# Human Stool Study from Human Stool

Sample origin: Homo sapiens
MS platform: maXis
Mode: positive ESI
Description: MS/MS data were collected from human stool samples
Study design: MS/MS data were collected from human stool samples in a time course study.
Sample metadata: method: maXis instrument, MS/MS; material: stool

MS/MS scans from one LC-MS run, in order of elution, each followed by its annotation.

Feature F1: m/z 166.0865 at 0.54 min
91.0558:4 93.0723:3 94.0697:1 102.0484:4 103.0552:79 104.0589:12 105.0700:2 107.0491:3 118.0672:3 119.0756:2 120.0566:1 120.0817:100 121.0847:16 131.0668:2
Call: [M+H]+ of Phenylalanine (C9H11NO2); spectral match. NC(Cc1ccccc1)C(=O)O.
Peaks: 91.0558 = C7H7+ benzyl/tropylium; 103.0552 = C8H7+ (loss of CH5NO2); 107.0491 = C7H7O+ (loss of C2H5NO); 120.0817 = C8H10N+ phenylalanine immonium

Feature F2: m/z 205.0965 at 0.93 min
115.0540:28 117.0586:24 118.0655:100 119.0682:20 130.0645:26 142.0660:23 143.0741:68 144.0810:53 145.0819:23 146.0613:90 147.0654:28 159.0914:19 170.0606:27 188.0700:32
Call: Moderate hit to Tryptophan, NC(Cc1c[nH]c2ccccc12)C(=O)O; C11H12N2O2 as [M+H]+. The formula is firmer than the structure. (Organoheterocyclic compounds / Indoles and derivatives).
Peaks: 115.0540 = C9H7+ (loss of C2H6N2O2); 118.0655 = C8H8N+ (loss of C3H5NO2); 130.0645 = C9H8N+ (loss of C2H5NO2); 142.0660 = C10H8N+ (loss of CH5NO2); 144.0810 = C10H10N+ (loss of CH3NO2); 146.0613 = C9H8NO+ (loss of C2H5NO); 159.0914 = C10H11N2+ (loss of CH2O2); 170.0606 = C11H8NO+ (loss of H2O + NH3); 188.0700 = C11H10NO2+ (loss of NH3)

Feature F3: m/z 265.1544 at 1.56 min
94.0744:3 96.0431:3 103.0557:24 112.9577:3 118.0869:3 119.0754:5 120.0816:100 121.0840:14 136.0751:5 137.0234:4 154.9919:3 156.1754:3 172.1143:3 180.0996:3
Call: Ion C14H21N2O3+, likely [M+H]+ of C14H20N2O3; structure open.
Peaks: 103.0557 = C8H7+; 120.0816 = C8H10N+; 136.0751 = C8H10NO+; 137.0234 = C7H5O3+

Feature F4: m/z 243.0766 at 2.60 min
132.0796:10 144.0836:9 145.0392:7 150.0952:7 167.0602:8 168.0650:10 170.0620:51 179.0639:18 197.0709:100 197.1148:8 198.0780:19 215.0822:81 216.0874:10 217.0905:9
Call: Ion C13H11N2O3+, likely [M+H]+ of C13H10N2O3; structure open.
Peaks: 145.0392 = C8H5N2O+ (loss of C5H6O2); 167.0602 = C11H7N2+ (loss of C2H4O3); 170.0620 = C11H8NO+ (loss of C2H3NO2); 197.0709 = C12H9N2O+ (loss of CH2O2); 215.0822 = C12H11N2O2+ (loss of CO)

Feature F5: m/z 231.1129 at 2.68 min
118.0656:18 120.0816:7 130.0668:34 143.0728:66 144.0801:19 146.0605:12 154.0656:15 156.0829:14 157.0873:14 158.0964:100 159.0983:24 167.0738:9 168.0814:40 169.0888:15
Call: [M+H]+ of C13H14N2O2. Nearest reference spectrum Tetrahydroharman-3-carboxylic acid, N1C(C(=O)O)Cc2c([nH]c3ccccc23)C1C; the fit is partial, so an isomer is as likely.
Peaks: 118.0656 = C8H8N+; 130.0668 = C9H8N+; 144.0801 = C10H10N+ (loss of C3H5NO2); 146.0605 = C9H8NO+ (loss of C4H7NO); 154.0656 = C11H8N+ (loss of C2H7NO2); 158.0964 = C11H12N+ (loss of C2H3NO2); 168.0814 = C12H10N+ (loss of CH5NO2)

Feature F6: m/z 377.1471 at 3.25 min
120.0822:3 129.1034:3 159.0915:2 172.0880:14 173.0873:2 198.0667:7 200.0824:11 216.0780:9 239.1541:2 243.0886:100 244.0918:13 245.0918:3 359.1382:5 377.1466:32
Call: [M+H]+ of C17H20N4O6: Riboflavin, Cc1cc2nc3c(=O)[nH]c(=O)nc-3n(CC(O)C(O)C(O)CO)c2cc1C. Likely class: Pteridines and derivatives.
Chance of each structure for C17H20N4O6 [M+H]+: Riboflavin, Cc1cc2nc3c(=O)[nH]c(=O)nc-3n(CC(O)C(O)C(O)CO)c2cc1C: 0.92; none of these: 0.08
Peaks: 172.0880 = C10H10N3+; 198.0667 = C11H8N3O+; 200.0824 = C11H10N3O+; 216.0780 = C11H10N3O2+; 359.1382 = C17H19N4O5+ (loss of H2O); 377.1466 = C17H21N4O6+ precursor

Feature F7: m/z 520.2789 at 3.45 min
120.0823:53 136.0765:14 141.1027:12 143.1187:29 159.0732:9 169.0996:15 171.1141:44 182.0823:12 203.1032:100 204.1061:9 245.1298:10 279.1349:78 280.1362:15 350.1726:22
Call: Ion C25H38N5O7+, likely [M+H]+ of C25H37N5O7; structure open. Likely class: Polypeptides.
Peaks: 120.0823 = C8H10N+; 136.0765 = C8H10NO+; 141.1027 = C7H13N2O+; 143.1187 = C7H15N2O+; 169.0996 = C13H13+; 171.1141 = C8H15N2O2+; 182.0823 = C9H12NO3+; 203.1032 = C8H15N2O4+

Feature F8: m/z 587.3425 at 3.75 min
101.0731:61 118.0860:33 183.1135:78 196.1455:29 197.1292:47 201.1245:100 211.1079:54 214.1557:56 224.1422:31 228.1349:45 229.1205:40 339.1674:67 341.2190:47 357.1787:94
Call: Ion C26H47N6O9+, likely [M+H]+ of C26H46N6O9; structure open. Likely class: Carboxylic acids and derivatives.
Peaks: 118.0860 = C5H12NO2+; 183.1135 = C9H15N2O2+; 196.1455 = C10H18N3O+; 197.1292 = C10H17N2O2+; 201.1245 = C9H17N2O3+; 211.1079 = C10H15N2O3+; 214.1557 = C10H20N3O2+; 224.1422 = C16H18N+; 228.1349 = C10H18N3O3+; 357.1787 = C15H25N4O6+

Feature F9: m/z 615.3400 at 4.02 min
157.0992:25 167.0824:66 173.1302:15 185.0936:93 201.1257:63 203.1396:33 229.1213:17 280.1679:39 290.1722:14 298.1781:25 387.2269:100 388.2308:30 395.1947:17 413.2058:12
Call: Ion C27H47N6O10+, likely [M+H]+ of C27H46N6O10; structure open. Likely class: Polypeptides.
Peaks: 167.0824 = C8H11N2O2+; 173.1302 = C8H17N2O2+; 185.0936 = C8H13N2O3+; 203.1396 = C9H19N2O3+; 413.2058 = C18H29N4O7+

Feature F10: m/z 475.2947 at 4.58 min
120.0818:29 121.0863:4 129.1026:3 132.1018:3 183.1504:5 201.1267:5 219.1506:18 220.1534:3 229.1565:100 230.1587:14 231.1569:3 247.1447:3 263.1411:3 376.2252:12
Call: Ion C25H39N4O5+, likely [M+H]+ of C25H38N4O5; structure open.
Chance of each structure for C25H38N4O5 [M+H]+: CCC(C)C(NC(=O)C1CCCN1C(=O)C(Cc1ccccc1)NC(=O)C(N)C(C)C)C(=O)O (in silico): 0.12; CC(C)CC(NC(=O)C1CCCN1C(=O)C(Cc1ccccc1)NC(=O)C(N)C(C)C)C(=O)O (in silico): 0.05; none of these: 0.83
Peaks: 120.0818 = C8H10N+; 183.1504 = C10H19N2O+; 201.1267 = C14H17O+; 219.1506 = C13H19N2O+; 376.2252 = C20H30N3O4+ (loss of C5H9NO)

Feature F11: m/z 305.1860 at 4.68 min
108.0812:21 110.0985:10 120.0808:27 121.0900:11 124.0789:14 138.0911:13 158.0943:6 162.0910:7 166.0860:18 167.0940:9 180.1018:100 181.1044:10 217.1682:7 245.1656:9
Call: Composition C17H25N2O3+; not identified further.
Peaks: 108.0812 = C7H10N+; 120.0808 = C8H10N+; 138.0911 = C8H12NO+; 162.0910 = C10H12NO+; 166.0860 = C9H12NO2+; 180.1018 = C10H14NO2+; 217.1682 = C14H21N2+ (loss of C3H4O3); 245.1656 = C15H21N2O+ (loss of C2H4O2)

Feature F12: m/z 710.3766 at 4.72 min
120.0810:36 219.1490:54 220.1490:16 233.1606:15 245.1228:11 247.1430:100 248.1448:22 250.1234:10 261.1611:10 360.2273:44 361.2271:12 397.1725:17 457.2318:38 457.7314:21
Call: No confident match or formula.

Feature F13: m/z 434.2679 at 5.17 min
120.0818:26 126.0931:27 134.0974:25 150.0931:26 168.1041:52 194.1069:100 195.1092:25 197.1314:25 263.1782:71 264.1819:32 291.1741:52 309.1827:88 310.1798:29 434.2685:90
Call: Composition C23H36N3O5+; not identified further.
Peaks: 120.0818 = C8H10N+; 126.0931 = C7H12NO+; 134.0974 = C9H12N+; 150.0931 = C9H12NO+; 197.1314 = C15H17+; 291.1741 = C21H23O+; 434.2685 = C23H36N3O5+ precursor

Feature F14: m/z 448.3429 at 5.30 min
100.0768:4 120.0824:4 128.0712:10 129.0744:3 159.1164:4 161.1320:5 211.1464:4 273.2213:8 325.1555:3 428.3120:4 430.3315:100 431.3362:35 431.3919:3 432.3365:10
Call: Composition C27H46NO4+; not identified further.
Peaks: 100.0768 = C5H10NO+; 120.0824 = C8H10N+; 128.0712 = C6H10NO2+; 159.1164 = C12H15+; 161.1320 = C12H17+; 273.2213 = C19H29O+; 430.3315 = C27H44NO3+ (loss of H2O)

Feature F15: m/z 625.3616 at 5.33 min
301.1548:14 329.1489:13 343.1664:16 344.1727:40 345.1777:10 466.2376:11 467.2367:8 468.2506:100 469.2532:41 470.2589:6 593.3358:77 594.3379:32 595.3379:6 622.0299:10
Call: Ion C34H49N4O7+, likely [M+H]+ of C34H48N4O7; structure open. Likely class: Tetrapyrroles and derivatives.
Peaks: 301.1548 = C17H21N2O3+; 593.3358 = C33H45N4O6+ (loss of CH4O)

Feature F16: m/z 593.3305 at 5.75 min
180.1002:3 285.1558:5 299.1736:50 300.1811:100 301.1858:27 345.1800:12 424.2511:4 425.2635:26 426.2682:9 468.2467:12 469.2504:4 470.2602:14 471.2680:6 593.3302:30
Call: Ion C33H45N4O6+, likely [M+H]+ of C33H44N4O6; structure open. Likely class: Tetrapyrroles and derivatives.
Chance of each structure for C33H44N4O6 [M+H]+: Urobilinogen, CCC1=C(C)C(Cc2[nH]c(Cc3[nH]c(CC4NC(=O)C(C)=C4CC)c(C)c3CCC(=O)O)c(CCC(=O)O)c2C)NC1=O: 0.49; CCC=C(C)C(Cc1[nH]c(C=C2N=C(CC3NC(=O)C(C)=C3CC)C(C)=C2CCC(=O)O)c(CCC(=O)O)c1C)NC=O: 0.04; none of these: 0.47
Peaks: 285.1558 = C12H21N4O4+; 300.1811 = C15H26NO5+; 468.2467 = C26H34N3O5+; 470.2602 = C26H36N3O5+; 471.2680 = C30H35N2O3+; 593.3302 = C33H45N4O6+ precursor

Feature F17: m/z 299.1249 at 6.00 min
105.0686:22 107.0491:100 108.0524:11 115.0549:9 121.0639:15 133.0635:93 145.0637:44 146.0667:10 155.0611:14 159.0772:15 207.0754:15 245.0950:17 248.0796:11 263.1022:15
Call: Tentative: Enterolactone (C18H18O4, [M+H]+), O=C1OCC(Cc2cccc(O)c2)C1Cc1cccc(O)c1, or a close isomer.
Peaks: 105.0686 = C8H9+; 107.0491 = C7H7O+; 121.0639 = C8H9O+; 133.0635 = C9H9O+; 145.0637 = C10H9O+; 245.0950 = C18H13O+ (loss of 3 H2O)

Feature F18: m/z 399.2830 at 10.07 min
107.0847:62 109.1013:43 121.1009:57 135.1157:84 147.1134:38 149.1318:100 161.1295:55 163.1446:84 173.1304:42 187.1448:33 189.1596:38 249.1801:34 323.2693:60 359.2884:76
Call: [M+Na]+ of C24H40O3. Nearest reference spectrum Lithocholic acid, CC(CCC(=O)O)C1CCC2C3CCC4CC(O)CCC4(C)C3CCC12C; the fit is partial, so an isomer is as likely.
Peaks: 109.1013 = C8H13+; 121.1009 = C9H13+; 249.1801 = C14H26NaO2+

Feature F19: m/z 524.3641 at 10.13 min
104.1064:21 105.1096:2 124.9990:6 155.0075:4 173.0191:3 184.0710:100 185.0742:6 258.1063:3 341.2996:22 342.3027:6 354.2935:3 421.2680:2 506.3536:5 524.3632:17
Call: Composition C26H55NO7P+; not identified further. Likely class: Glycerophospholipids.
Peaks: 104.1064 = C5H14NO+; 124.9990 = C2H6O4P+

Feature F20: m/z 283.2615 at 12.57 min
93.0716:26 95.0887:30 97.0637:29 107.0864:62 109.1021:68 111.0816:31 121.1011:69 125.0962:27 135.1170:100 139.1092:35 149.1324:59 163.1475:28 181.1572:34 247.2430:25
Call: Ion C18H35O2+, likely [M+H]+ of C18H34O2; structure open.
Peaks: 93.0716 = C7H9+; 97.0637 = C6H9O+; 107.0864 = C8H11+; 109.1021 = C8H13+; 111.0816 = C7H11O+; 121.1011 = C9H13+; 125.0962 = C8H13O+; 135.1170 = C10H15+; 149.1324 = C11H17+; 181.1572 = C12H21O+; 247.2430 = C18H31+ (loss of 2 H2O)

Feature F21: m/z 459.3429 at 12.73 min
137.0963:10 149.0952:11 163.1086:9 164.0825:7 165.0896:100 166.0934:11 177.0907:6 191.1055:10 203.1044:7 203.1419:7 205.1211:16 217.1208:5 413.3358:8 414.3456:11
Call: Composition C29H47O4+; not identified further. Likely class: Prenol lipids.
Chance of each structure for C29H46O4 [M+H]+: CC(=CCCC(C)CCCC(C)CCCC1(C)CCc2c(C)c(O)c(C)c(C)c2O1)C(=O)O (in silico): 0.14; Cc1c(C)c2c(c(C=O)c1O)CCC(C)(C(=O)CCC(C)CCCC(C)CCCC(C)C)O2: 0.10; none of these: 0.76
Peaks: 137.0963 = C9H13O+; 149.0952 = C10H13O+; 165.0896 = C10H13O2+; 177.0907 = C11H13O2+; 191.1055 = C12H15O2+; 203.1044 = C13H15O2+; 203.1419 = C14H19O+; 205.1211 = C13H17O2+; 217.1208 = C14H17O2+

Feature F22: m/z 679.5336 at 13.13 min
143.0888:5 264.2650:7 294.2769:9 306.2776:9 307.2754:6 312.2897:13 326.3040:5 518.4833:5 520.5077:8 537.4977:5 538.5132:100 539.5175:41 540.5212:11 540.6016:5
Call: Ion C36H76N2O7P+, likely [M+H]+ of C36H75N2O7P; structure open. Likely class: Organic phosphoric acids and derivatives.
Peaks: 294.2769 = C19H36NO+; 306.2776 = C20H36NO+; 312.2897 = C19H38NO2+; 326.3040 = C20H40NO2+; 520.5077 = C34H66NO2+; 537.4977 = C33H65N2O3+

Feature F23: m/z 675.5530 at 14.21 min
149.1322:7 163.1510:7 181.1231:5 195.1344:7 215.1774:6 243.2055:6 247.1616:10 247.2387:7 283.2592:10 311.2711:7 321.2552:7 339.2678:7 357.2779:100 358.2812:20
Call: Composition C42H75O6+; not identified further.
Peaks: 149.1322 = C11H17+; 181.1231 = C11H17O2+; 215.1774 = C16H23+; 311.2711 = C23H35+; 321.2552 = C24H33+; 339.2678 = C24H35O+; 357.2779 = C24H37O2+

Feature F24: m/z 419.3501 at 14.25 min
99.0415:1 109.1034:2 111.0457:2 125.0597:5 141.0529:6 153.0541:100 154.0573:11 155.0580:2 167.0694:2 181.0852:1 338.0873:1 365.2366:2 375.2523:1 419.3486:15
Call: Ion C27H47O3+, likely [M+H]+ of C27H46O3; structure open.
Chance of each structure for C27H46O3 [M+H]+: CCCCCCCCCCCCCCCCCCCCC1=CC(=O)C=C(OC)C1=O (in silico): 0.08; COc1c(O)cc(O)cc1CCC(C)CCCC(C)CCCC(C)CCC=C(C)C: 0.04; none of these: 0.88
Peaks: 125.0597 = C7H9O2+; 141.0529 = C7H9O3+; 153.0541 = C8H9O3+; 419.3486 = C27H47O3+ precursor

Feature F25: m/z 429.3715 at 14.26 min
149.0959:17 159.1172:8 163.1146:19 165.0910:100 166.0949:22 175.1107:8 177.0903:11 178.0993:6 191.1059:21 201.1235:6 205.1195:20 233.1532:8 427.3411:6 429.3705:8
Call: Composition C29H49O2+; not identified further. Likely class: Prenol lipids.
Chance of each structure for C29H48O2 [M+H]+: Cc1c(C)c2c(c(C)c1O)CCC(C)(C=CCC(C)CCCC(C)CCCC(C)C)O2: 0.26; none of these: 0.74
Peaks: 149.0959 = C10H13O+; 159.1172 = C12H15+; 165.0910 = C10H13O2+; 175.1107 = C12H15O+; 177.0903 = C11H13O2+; 191.1059 = C12H15O2+; 233.1532 = C15H21O2+; 429.3705 = C29H49O2+ precursor

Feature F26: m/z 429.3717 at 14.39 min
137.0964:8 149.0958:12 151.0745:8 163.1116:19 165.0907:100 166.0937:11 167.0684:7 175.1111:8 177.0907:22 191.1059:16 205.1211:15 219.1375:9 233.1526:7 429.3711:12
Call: Composition C29H49O2+; not identified further.
Chance of each structure: Cc1c(C)c2c(c(C)c1O)C=CC(C)(CCCC(C)CCCC(C)CCCC(C)C)O2 as [M+H]+: 0.12; Tocopherylquinone, CC1=C(C)C(=O)C(CCC(C)(O)CCCC(C)CCCC(C)CCCC(C)C)=C(C)C1=O as [M+H-H2O]+: 0.09; Cc1c(C)c2c(c(C)c1O)CCC(C)(CCCC(C)CCCC(C)CCCC(C)(C)O)O2 as [M+H-H2O]+: 0.04; 13-hydroxy-alpha-tocopherol, Cc1c(C)c2c(c(C)c1O)CCC(C)(CCCC(C)CCCC(C)CCCC(C)CO)O2 as [M+H-H2O]+: 0.03; none of these: 0.72
Peaks: 137.0964 = C9H13O+; 149.0958 = C10H13O+; 151.0745 = C9H11O2+; 163.1116 = C11H15O+; 165.0907 = C10H13O2+; 175.1111 = C12H15O+; 177.0907 = C11H13O2+; 191.1059 = C12H15O2+; 205.1211 = C13H17O2+; 219.1375 = C14H19O2+; 233.1526 = C15H21O2+; 429.3711 = C29H49O2+ precursor

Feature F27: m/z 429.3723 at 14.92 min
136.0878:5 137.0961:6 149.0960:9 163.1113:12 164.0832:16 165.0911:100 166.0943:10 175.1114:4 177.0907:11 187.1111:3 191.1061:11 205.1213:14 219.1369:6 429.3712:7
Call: Ion C29H49O2+, likely [M+H]+ of C29H48O2; structure open. Likely class: Prenol lipids.
Chance of each structure for C29H48O2 [M+H]+: C=C(C)CCCC(C)CCCC(C)CCCC1(C)CCc2c(C)c(O)c(C)c(C)c2O1: 0.30; C=C(C)C(CCC(C)CCCC(C)C)CCC1(C)CCc2c(C)c(O)c(C)c(C)c2O1: 0.03; none of these: 0.67
Peaks: 137.0961 = C9H13O+; 149.0960 = C10H13O+; 163.1113 = C11H15O+; 165.0911 = C10H13O2+; 177.0907 = C11H13O2+; 191.1061 = C12H15O2+; 205.1213 = C13H17O2+; 219.1369 = C14H19O2+; 429.3712 = C29H49O2+ precursor
